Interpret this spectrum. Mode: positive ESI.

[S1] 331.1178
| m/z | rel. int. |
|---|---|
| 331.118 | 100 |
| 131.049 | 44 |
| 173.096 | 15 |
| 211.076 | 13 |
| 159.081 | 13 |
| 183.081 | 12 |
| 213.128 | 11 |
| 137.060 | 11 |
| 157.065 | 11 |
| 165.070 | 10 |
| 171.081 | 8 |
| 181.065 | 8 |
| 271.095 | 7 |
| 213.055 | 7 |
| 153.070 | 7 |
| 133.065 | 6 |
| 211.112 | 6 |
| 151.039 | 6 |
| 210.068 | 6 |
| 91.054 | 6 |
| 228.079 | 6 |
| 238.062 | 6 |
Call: C18H19O6+; most likely C18H18O6 as [M+H]+. No structure assigned. tR 9.1 min.
Peak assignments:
m/z 91.054 C7H7+
m/z 131.049 C9H7O+
m/z 133.065 C9H9O+
m/z 137.060 C8H9O2+
m/z 151.039 C8H7O3+
m/z 153.070 C12H9+
m/z 157.065 C11H9O+
m/z 159.081 C11H11O+
m/z 165.070 C13H9+
m/z 171.081 C12H11O+
m/z 173.096 C12H13O+
m/z 181.065 C13H9O+
m/z 183.081 C13H11O+
m/z 210.068 C14H10O2+•
m/z 211.076 C14H11O2+
m/z 211.112 C15H15O+
m/z 213.055 C13H9O3+
m/z 213.128 C15H17O+
m/z 228.079 C14H12O3+•
m/z 238.062 C15H10O3+•
m/z 331.118 C18H19O6+ precursor

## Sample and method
Sample origin: Solanum lycopersicum
Instrument: Q Exactive
Method: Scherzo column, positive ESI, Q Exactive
Extract: methanol-water (1:1)
Material: Locular Tissue
Project: Tomato Endophyte Positive Mode
